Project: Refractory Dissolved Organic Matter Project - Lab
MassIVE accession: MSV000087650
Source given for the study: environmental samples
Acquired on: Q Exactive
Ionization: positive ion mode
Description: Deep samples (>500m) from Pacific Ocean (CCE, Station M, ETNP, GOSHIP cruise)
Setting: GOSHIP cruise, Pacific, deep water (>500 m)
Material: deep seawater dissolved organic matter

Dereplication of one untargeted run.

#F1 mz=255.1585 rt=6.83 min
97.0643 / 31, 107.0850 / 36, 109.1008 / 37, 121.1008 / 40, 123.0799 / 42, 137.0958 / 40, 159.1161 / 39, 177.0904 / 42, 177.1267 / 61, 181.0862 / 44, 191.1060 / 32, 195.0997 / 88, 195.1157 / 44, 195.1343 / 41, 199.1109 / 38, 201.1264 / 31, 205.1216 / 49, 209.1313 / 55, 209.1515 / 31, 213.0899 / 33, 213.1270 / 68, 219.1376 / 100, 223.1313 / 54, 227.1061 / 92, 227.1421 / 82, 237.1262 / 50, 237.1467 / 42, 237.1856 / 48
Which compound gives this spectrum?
Likely formula C14H22O4 ([M+H]+, ion C14H23O4+). Estimated probability 0.95.
Fragment ions: 97.0643 C6H9O+ | 107.0850 C8H11+ | 109.1008 C8H13+ | 121.1008 C9H13+ | 123.0799 C8H11O+ | 137.0958 C9H13O+ | 159.1161 C12H15+ loss of C2H8O4 | 177.0904 C11H13O2+ loss of C3H10O2 | 177.1267 C12H17O+ loss of C2H6O3 | 181.0862 C10H13O3+ loss of C4H10O | 191.1060 C12H15O2+ loss of C2H8O2 | 201.1264 C14H17O+ loss of 3 H2O | 205.1216 C13H17O2+ loss of CH6O2 | 219.1376 C14H19O2+ loss of 2 H2O | 223.1313 C13H19O3+ loss of CH4O | 237.1467 C14H21O3+ loss of H2O

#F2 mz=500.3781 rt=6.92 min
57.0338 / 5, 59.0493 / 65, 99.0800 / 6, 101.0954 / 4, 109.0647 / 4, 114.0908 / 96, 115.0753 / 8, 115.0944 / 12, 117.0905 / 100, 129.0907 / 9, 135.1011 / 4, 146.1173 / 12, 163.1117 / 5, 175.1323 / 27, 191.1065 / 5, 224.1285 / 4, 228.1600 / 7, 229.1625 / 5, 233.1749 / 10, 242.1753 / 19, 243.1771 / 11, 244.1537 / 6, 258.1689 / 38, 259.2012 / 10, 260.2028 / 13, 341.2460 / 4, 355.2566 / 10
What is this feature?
The ion is C24H54NO9+. Estimated probability 0.96.
Fragment ions: 57.0338 C3H5O+ | 59.0493 C3H7O+ | 99.0800 C6H11O+ | 101.0954 C6H13O+ | 109.0647 C7H9O+ | 115.0753 C6H11O2+ | 117.0905 C6H13O2+ | 129.0907 C7H13O2+ | 135.1011 C6H15O3+ | 163.1117 C11H15O+ | 175.1323 C9H19O3+ | 191.1065 C12H15O2+ | 244.1537 C12H22NO4+ | 258.1689 C13H24NO4+

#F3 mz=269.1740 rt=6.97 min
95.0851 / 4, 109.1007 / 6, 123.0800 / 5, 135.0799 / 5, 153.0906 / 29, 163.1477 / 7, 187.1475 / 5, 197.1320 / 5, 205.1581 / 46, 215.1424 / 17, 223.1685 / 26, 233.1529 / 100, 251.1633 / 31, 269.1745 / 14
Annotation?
The ion is C15H25O4+. Estimated probability 1.00.
Fragment ions: 95.0851 C7H11+ | 109.1007 C8H13+ | 123.0800 C8H11O+ | 135.0799 C9H11O+ | 153.0906 C9H13O2+ | 163.1477 C12H19+ | 187.1475 C14H19+ loss of CH6O4 | 197.1320 C15H17+ loss of H8O4 | 205.1581 C14H21O+ loss of CH2O2 + H2O | 215.1424 C15H19O+ loss of 3 H2O | 223.1685 C14H23O2+ loss of CH2O2 | 233.1529 C15H21O2+ loss of 2 H2O | 251.1633 C15H23O3+ loss of H2O | 269.1745 precursor

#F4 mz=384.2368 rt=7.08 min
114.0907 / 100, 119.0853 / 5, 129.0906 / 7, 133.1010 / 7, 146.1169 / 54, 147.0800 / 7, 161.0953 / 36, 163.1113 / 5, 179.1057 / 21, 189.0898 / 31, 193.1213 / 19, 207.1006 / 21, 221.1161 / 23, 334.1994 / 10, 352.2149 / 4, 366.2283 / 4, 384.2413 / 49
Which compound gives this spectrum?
The ion is C20H34NO6+. Estimated probability 0.97.
Fragment ions: 114.0907 C6H12NO+ | 119.0853 C9H11+ | 129.0906 C7H13O2+ | 133.1010 C10H13+ | 146.1169 C7H16NO2+ | 147.0800 C10H11O+ | 161.0953 C11H13O+ | 163.1113 C11H15O+ | 179.1057 C11H15O2+ | 189.0898 C12H13O2+ | 193.1213 C12H17O2+ | 207.1006 C12H15O3+ | 221.1161 C13H17O3+ | 334.1994 C19H28NO4+ loss of CH6O2

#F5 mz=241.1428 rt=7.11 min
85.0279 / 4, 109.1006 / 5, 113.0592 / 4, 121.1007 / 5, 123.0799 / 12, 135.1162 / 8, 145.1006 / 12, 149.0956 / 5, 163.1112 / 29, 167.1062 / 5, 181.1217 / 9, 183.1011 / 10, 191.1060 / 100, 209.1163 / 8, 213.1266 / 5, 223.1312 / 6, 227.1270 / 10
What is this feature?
Likely formula C13H20O4 ([M+H]+, ion C13H21O4+). Estimated probability 0.83.
Fragment ions: 85.0279 C4H5O2+ | 109.1006 C8H13+ | 113.0592 C6H9O2+ | 121.1007 C9H13+ | 123.0799 C8H11O+ | 135.1162 C10H15+ | 145.1006 C11H13+ loss of C2H8O4 | 149.0956 C10H13O+ loss of C3H8O3 | 163.1112 C11H15O+ loss of C2H6O3 | 167.1062 C10H15O2+ loss of C3H6O2 | 181.1217 C11H17O2+ loss of C2H4O2 | 183.1011 C10H15O3+ loss of C3H6O | 191.1060 C12H15O2+ loss of CH6O2 | 209.1163 C12H17O3+ loss of CH4O | 223.1312 C13H19O3+ loss of H2O | 227.1270 C12H19O4+ loss of CH2

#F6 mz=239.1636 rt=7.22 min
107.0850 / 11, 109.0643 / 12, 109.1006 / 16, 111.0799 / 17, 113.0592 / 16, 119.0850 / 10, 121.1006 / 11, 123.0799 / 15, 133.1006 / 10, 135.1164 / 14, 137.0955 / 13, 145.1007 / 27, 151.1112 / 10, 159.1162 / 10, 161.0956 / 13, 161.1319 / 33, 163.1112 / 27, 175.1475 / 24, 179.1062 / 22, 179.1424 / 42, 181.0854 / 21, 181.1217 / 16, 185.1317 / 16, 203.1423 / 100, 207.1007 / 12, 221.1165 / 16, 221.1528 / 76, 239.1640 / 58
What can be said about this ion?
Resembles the [M+H-H2O]+ spectrum of 5-hydroxyculmorin (CC1(C)C(O)CCC2(C)C3C(O)CC2(C)C(O)C31, m/z 237.1849); the precursor differs by +O -CH2. That gives C14H23O3+. The scaffold is a hypothesis.
Fragment ions: 107.0850 C8H11+ | 109.0643 C7H9O+ | 109.1006 C8H13+ | 111.0799 C7H11O+ | 113.0592 C6H9O2+ | 119.0850 C9H11+ | 121.1006 C9H13+ | 123.0799 C8H11O+ | 133.1006 C10H13+ | 135.1164 C10H15+ | 137.0955 C9H13O+ | 145.1007 C11H13+ loss of C3H10O3 | 151.1112 C10H15O+ loss of C4H8O2 | 159.1162 C12H15+ loss of C2H8O3 | 161.0956 C11H13O+ loss of C3H10O2 | 161.1319 C12H17+ loss of C2H6O3 | 163.1112 C11H15O+ loss of C3H8O2 | 175.1475 C13H19+ loss of CH2O2 + H2O | 179.1424 C12H19O+ loss of C2H4O2 | 203.1423 C14H19O+ loss of 2 H2O | 221.1528 C14H21O2+ loss of H2O | 239.1640 precursor

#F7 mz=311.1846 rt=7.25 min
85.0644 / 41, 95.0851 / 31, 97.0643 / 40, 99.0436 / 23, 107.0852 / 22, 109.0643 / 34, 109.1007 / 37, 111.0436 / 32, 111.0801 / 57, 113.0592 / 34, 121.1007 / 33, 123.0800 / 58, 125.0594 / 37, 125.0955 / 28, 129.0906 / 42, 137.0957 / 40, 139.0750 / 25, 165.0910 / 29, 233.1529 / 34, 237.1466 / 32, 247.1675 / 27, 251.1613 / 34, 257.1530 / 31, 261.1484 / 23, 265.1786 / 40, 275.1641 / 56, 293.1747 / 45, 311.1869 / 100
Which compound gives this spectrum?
The ion is C17H27O5+. Estimated probability 0.94.
Fragment ions: 85.0644 C5H9O+ | 95.0851 C7H11+ | 97.0643 C6H9O+ | 99.0436 C5H7O2+ | 107.0852 C8H11+ | 109.0643 C7H9O+ | 109.1007 C8H13+ | 111.0436 C6H7O2+ | 111.0801 C7H11O+ | 113.0592 C6H9O2+ | 121.1007 C9H13+ | 123.0800 C8H11O+ | 125.0594 C7H9O2+ | 125.0955 C8H13O+ | 129.0906 C7H13O2+ | 137.0957 C9H13O+ | 139.0750 C8H11O2+ | 165.0910 C10H13O2+ | 233.1529 C15H21O2+ loss of C2H6O3 | 237.1466 C14H21O3+ loss of C3H6O2 | 247.1675 C16H23O2+ loss of CH2O2 + H2O | 257.1530 C17H21O2+ loss of 3 H2O | 261.1484 C16H21O3+ loss of CH6O2 | 265.1786 C16H25O3+ loss of CH2O2 | 275.1641 C17H23O3+ loss of 2 H2O | 293.1747 C17H25O4+ loss of H2O | 311.1869 precursor

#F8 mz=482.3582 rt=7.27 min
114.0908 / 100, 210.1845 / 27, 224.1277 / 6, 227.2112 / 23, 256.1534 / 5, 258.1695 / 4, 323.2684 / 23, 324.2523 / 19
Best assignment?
The ion is C26H48N3O5+. Estimated probability 0.95.
Fragment ions: 114.0908 C6H12NO+ | 210.1845 C13H24NO+ | 224.1277 C12H18NO3+ | 227.2112 C13H27N2O+ | 256.1534 C13H22NO4+ | 258.1695 C13H24NO4+ | 323.2684 C19H35N2O2+ | 324.2523 C19H34NO3+

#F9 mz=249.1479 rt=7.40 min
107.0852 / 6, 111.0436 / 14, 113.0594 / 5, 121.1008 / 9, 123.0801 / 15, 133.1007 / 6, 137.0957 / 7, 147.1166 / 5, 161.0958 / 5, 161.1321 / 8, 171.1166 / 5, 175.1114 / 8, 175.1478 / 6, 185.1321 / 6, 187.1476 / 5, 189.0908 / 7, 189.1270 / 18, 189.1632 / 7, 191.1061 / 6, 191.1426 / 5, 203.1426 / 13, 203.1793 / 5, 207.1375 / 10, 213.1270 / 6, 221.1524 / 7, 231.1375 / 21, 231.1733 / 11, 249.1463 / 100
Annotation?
The ion is C15H21O3+. Estimated probability 1.00.
Fragment ions: 107.0852 C8H11+ | 111.0436 C6H7O2+ | 113.0594 C6H9O2+ | 121.1008 C9H13+ | 123.0801 C8H11O+ | 133.1007 C10H13+ | 137.0957 C9H13O+ | 147.1166 C11H15+ | 161.0958 C11H13O+ loss of C4H8O2 | 161.1321 C12H17+ loss of C3H4O3 | 171.1166 C13H15+ loss of C2H6O3 | 175.1114 C12H15O+ loss of C3H6O2 | 175.1478 C13H19+ loss of C2H2O3 | 185.1321 C14H17+ loss of CH2O2 + H2O | 187.1476 C14H19+ loss of CH2O3 | 189.0908 C12H13O2+ loss of C3H8O | 189.1270 C13H17O+ loss of C2H4O2 | 191.1061 C12H15O2+ loss of C3H6O | 191.1426 C13H19O+ loss of C2H2O2 | 203.1426 C14H19O+ loss of CH2O2 | 207.1375 C13H19O2+ loss of C2H2O | 213.1270 C15H17O+ loss of 2 H2O | 221.1524 C14H21O2+ loss of CO | 231.1375 C15H19O2+ loss of H2O | 249.1463 precursor

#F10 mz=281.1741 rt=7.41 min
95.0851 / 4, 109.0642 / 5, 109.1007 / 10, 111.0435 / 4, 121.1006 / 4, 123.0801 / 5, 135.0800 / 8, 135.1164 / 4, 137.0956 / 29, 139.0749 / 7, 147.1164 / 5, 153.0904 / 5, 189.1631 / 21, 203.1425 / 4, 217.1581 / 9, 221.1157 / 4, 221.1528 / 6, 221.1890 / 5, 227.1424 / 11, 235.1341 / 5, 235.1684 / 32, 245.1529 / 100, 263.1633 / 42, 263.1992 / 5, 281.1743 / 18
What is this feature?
The ion is C16H25O4+. Estimated probability 1.00.
Fragment ions: 95.0851 C7H11+ | 109.0642 C7H9O+ | 109.1007 C8H13+ | 111.0435 C6H7O2+ | 121.1006 C9H13+ | 123.0801 C8H11O+ | 135.0800 C9H11O+ | 135.1164 C10H15+ | 137.0956 C9H13O+ | 139.0749 C8H11O2+ | 147.1164 C11H15+ | 153.0904 C9H13O2+ | 189.1631 C14H21+ loss of C2H4O4 | 203.1425 C14H19O+ loss of C2H6O3 | 217.1581 C15H21O+ loss of CH2O2 + H2O | 221.1157 C13H17O3+ loss of C3H8O | 221.1528 C14H21O2+ loss of C2H4O2 | 227.1424 C16H19O+ loss of 3 H2O | 235.1684 C15H23O2+ loss of CH2O2 | 245.1529 C16H21O2+ loss of 2 H2O | 263.1633 C16H23O3+ loss of H2O | 281.1743 precursor

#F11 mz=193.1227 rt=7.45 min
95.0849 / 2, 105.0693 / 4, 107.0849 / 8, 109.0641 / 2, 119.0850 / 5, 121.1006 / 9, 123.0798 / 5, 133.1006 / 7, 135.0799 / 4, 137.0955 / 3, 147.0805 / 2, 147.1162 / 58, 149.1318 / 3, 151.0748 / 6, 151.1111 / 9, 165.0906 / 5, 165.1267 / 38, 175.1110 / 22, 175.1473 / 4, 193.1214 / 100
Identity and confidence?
The ion is C12H17O2+. Estimated probability 1.00.
Fragment ions: 95.0849 C7H11+ loss of C5H6O2 | 105.0693 C8H9+ loss of C4H8O2 | 107.0849 C8H11+ loss of C4H6O2 | 109.0641 C7H9O+ loss of C5H8O | 119.0850 C9H11+ loss of C3H6O2 | 121.1006 C9H13+ loss of C3H4O2 | 123.0798 C8H11O+ loss of C4H6O | 133.1006 C10H13+ loss of C2H4O2 | 135.0799 C9H11O+ loss of C3H6O | 137.0955 C9H13O+ loss of C3H4O | 147.0805 C10H11O+ loss of C2H6O | 147.1162 C11H15+ loss of CH2O2 | 149.1318 C11H17+ loss of CO2 | 151.0748 C9H11O2+ loss of C3H6 | 151.1111 C10H15O+ loss of C2H2O | 165.0906 C10H13O2+ loss of C2H4 | 165.1267 C11H17O+ loss of CO | 175.1110 C12H15O+ loss of H2O | 193.1214 precursor

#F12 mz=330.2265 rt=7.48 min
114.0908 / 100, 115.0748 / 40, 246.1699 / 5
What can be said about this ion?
The ion is C17H32NO5+. Estimated probability 0.98.
Fragment ions: 114.0908 C6H12NO+ | 115.0748 C6H11O2+ | 246.1699 C12H24NO4+ loss of C5H8O

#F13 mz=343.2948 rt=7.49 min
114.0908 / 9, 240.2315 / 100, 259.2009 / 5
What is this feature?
The ion is C19H39N2O3+. Estimated probability 1.00.
Fragment ions: 114.0908 C6H12NO+ | 240.2315 C15H30NO+ | 259.2009 C13H27N2O3+ loss of C6H12

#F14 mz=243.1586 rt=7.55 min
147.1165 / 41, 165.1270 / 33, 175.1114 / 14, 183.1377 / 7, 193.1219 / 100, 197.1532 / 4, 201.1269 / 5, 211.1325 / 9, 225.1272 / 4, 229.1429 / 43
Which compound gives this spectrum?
Likely formula C13H22O4 ([M+H]+, ion C13H23O4+). Estimated probability 0.97.
Fragment ions: 147.1165 C11H15+ loss of C2H8O4 | 165.1270 C11H17O+ loss of C2H6O3 | 175.1114 C12H15O+ loss of CH8O3 | 183.1377 C11H19O2+ loss of C2H4O2 | 193.1219 C12H17O2+ loss of CH6O2 | 197.1532 C12H21O2+ loss of CH2O2 | 211.1325 C12H19O3+ loss of CH4O | 229.1429 C12H21O4+ loss of CH2

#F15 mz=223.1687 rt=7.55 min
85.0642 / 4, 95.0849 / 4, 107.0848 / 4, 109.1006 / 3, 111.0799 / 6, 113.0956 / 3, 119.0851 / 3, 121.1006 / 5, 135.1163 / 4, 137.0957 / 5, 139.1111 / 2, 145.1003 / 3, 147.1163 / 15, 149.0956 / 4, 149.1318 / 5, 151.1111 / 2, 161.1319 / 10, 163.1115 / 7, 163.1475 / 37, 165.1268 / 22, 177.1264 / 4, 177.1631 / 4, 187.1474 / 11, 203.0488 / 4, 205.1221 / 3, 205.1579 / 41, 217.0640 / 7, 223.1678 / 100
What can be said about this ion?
The ion is C14H23O2+. Estimated probability 1.00.
Fragment ions: 85.0642 C5H9O+ | 95.0849 C7H11+ | 107.0848 C8H11+ | 109.1006 C8H13+ | 111.0799 C7H11O+ | 113.0956 C7H13O+ | 119.0851 C9H11+ | 121.1006 C9H13+ | 135.1163 C10H15+ loss of C4H8O2 | 137.0957 C9H13O+ loss of C5H10O | 139.1111 C9H15O+ loss of C5H8O | 145.1003 C11H13+ loss of C3H10O2 | 147.1163 C11H15+ loss of C3H8O2 | 149.0956 C10H13O+ loss of C4H10O | 149.1318 C11H17+ loss of C3H6O2 | 151.1111 C10H15O+ loss of C4H8O | 161.1319 C12H17+ loss of C2H6O2 | 163.1115 C11H15O+ loss of C3H8O | 163.1475 C12H19+ loss of C2H4O2 | 165.1268 C11H17O+ loss of C3H6O | 177.1264 C12H17O+ loss of C2H6O | 177.1631 C13H21+ loss of CH2O2 | 187.1474 C14H19+ loss of 2 H2O | 205.1579 C14H21O+ loss of H2O | 223.1678 precursor

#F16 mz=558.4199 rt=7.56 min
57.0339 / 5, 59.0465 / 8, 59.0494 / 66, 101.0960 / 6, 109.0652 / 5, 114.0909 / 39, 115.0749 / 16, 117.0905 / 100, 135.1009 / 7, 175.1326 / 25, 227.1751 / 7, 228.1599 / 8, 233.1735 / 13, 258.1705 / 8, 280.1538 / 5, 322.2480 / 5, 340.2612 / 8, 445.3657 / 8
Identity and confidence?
The ion is C27H60NO10+. Estimated probability 0.98.
Fragment ions: 57.0339 C3H5O+ | 59.0494 C3H7O+ | 101.0960 C6H13O+ | 109.0652 C7H9O+ | 115.0749 C6H11O2+ | 117.0905 C6H13O2+ | 135.1009 C6H15O3+ | 175.1326 C9H19O3+ | 233.1735 C12H25O4+ | 280.1538 C15H22NO4+

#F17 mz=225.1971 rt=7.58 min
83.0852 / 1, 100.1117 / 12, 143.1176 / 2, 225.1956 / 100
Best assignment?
Best structure, with high confidence: Dicyclohexylurea, O=C(NC1CCCCC1)NC1CCCCC1 (C13H24N2O, [M+H]+). Estimated probability 0.98.
Fragment ions: 83.0852 C6H11+ | 100.1117 C6H14N+ | 143.1176 C7H15N2O+ loss of C6H10 | 225.1956 precursor
Ranked candidates for C13H24N2O [M+H]+: Dicyclohexylurea, O=C(NC1CCCCC1)NC1CCCCC1 98% | something else 2%

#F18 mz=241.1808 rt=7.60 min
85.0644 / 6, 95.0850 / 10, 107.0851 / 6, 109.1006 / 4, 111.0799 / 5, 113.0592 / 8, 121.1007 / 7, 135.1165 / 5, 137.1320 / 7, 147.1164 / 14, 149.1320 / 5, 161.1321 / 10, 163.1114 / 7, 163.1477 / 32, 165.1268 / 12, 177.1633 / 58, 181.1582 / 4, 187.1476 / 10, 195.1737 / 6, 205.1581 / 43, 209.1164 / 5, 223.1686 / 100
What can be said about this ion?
Likely formula C14H24O3 ([M+H]+, ion C14H25O3+). Estimated probability 0.92.
Fragment ions: 85.0644 C5H9O+ | 95.0850 C7H11+ | 107.0851 C8H11+ | 109.1006 C8H13+ | 111.0799 C7H11O+ | 113.0592 C6H9O2+ | 121.1007 C9H13+ | 135.1165 C10H15+ | 137.1320 C10H17+ | 147.1164 C11H15+ loss of C3H10O3 | 149.1320 C11H17+ loss of C3H8O3 | 161.1321 C12H17+ loss of C2H8O3 | 163.1114 C11H15O+ loss of C3H10O2 | 163.1477 C12H19+ loss of C2H6O3 | 165.1268 C11H17O+ loss of C3H8O2 | 177.1633 C13H21+ loss of CH2O2 + H2O | 181.1582 C12H21O+ loss of C2H4O2 | 187.1476 C14H19+ loss of 3 H2O | 195.1737 C13H23O+ loss of CH2O2 | 205.1581 C14H21O+ loss of 2 H2O | 223.1686 C14H23O2+ loss of H2O

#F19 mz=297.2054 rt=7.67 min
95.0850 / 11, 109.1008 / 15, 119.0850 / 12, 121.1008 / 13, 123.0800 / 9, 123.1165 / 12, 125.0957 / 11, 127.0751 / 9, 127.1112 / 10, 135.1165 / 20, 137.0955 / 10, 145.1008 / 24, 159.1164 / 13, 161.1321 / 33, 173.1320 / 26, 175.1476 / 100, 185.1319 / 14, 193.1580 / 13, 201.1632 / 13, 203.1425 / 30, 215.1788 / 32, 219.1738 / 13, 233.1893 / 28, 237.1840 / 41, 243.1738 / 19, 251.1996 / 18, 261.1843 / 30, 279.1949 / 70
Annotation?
The ion is C17H29O4+. Estimated probability 0.97.
Fragment ions: 95.0850 C7H11+ | 109.1008 C8H13+ | 119.0850 C9H11+ | 121.1008 C9H13+ | 123.0800 C8H11O+ | 123.1165 C9H15+ | 125.0957 C8H13O+ | 127.0751 C7H11O2+ | 127.1112 C8H15O+ | 135.1165 C10H15+ | 137.0955 C9H13O+ | 145.1008 C11H13+ | 159.1164 C12H15+ | 161.1321 C12H17+ | 175.1476 C13H19+ | 185.1319 C14H17+ | 193.1580 C13H21O+ | 201.1632 C15H21+ loss of C2H8O4 | 203.1425 C14H19O+ loss of C3H10O3 | 215.1788 C16H23+ loss of CH6O4 | 219.1738 C15H23O+ loss of C2H6O3 | 233.1893 C16H25O+ loss of CH2O2 + H2O | 237.1840 C15H25O2+ loss of C2H4O2 | 243.1738 C17H23O+ loss of 3 H2O | 251.1996 C16H27O2+ loss of CH2O2 | 261.1843 C17H25O2+ loss of 2 H2O | 279.1949 C17H27O3+ loss of H2O

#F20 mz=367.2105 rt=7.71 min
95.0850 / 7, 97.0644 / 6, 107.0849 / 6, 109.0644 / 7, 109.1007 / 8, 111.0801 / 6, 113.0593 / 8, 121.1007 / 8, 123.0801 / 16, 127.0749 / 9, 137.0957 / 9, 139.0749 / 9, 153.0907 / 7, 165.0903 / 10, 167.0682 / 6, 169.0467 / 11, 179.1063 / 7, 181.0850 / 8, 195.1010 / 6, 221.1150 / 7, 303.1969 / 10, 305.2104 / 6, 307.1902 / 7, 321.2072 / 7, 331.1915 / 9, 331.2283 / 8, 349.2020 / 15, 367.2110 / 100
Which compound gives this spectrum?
The ion is C20H31O6+. Estimated probability 0.98.
Fragment ions: 95.0850 C7H11+ | 97.0644 C6H9O+ | 107.0849 C8H11+ | 109.0644 C7H9O+ | 109.1007 C8H13+ | 111.0801 C7H11O+ | 113.0593 C6H9O2+ | 121.1007 C9H13+ | 123.0801 C8H11O+ | 127.0749 C7H11O2+ | 137.0957 C9H13O+ | 139.0749 C8H11O2+ | 153.0907 C9H13O2+ | 165.0903 C10H13O2+ | 179.1063 C11H15O2+ | 181.0850 C10H13O3+ | 195.1010 C11H15O3+ | 305.2104 C19H29O3+ loss of CH2O3 | 307.1902 C18H27O4+ loss of C2H4O2 | 367.2110 precursor

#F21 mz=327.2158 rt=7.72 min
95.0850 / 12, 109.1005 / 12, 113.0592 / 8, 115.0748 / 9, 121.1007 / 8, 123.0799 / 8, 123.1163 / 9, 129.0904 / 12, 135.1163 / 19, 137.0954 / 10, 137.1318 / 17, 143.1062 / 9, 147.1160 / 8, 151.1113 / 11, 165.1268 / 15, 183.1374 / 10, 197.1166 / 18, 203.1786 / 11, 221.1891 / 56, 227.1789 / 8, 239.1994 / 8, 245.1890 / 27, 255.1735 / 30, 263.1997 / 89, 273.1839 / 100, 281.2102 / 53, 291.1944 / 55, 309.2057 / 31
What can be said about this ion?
The ion is C18H31O5+. Estimated probability 0.98.
Fragment ions: 95.0850 C7H11+ | 109.1005 C8H13+ | 113.0592 C6H9O2+ | 115.0748 C6H11O2+ | 121.1007 C9H13+ | 123.0799 C8H11O+ | 123.1163 C9H15+ | 129.0904 C7H13O2+ | 135.1163 C10H15+ | 137.0954 C9H13O+ | 137.1318 C10H17+ | 143.1062 C8H15O2+ | 147.1160 C11H15+ | 151.1113 C10H15O+ | 165.1268 C11H17O+ | 183.1374 C11H19O2+ | 197.1166 C11H17O3+ | 203.1786 C15H23+ | 221.1891 C15H25O+ | 227.1789 C17H23+ | 239.1994 C15H27O2+ loss of C3H4O3 | 245.1890 C17H25O+ loss of CH6O4 | 255.1735 C18H23O+ loss of H8O4 | 263.1997 C17H27O2+ loss of CH2O2 + H2O | 273.1839 C18H25O2+ loss of 3 H2O | 281.2102 C17H29O3+ loss of CH2O2 | 291.1944 C18H27O3+ loss of 2 H2O | 309.2057 C18H29O4+ loss of H2O

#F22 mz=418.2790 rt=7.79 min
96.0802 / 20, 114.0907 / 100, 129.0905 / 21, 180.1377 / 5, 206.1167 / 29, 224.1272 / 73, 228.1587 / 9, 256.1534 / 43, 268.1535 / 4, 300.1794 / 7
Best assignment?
Likely formula C21H39NO7 ([M+H]+, ion C21H40NO7+). Estimated probability 0.97.
Fragment ions: 96.0802 C6H10N+ | 114.0907 C6H12NO+ | 129.0905 C7H13O2+ | 180.1377 C11H18NO+ | 206.1167 C12H16NO2+ | 224.1272 C12H18NO3+ | 228.1587 C12H22NO3+ | 256.1534 C13H22NO4+ | 300.1794 C15H26NO5+
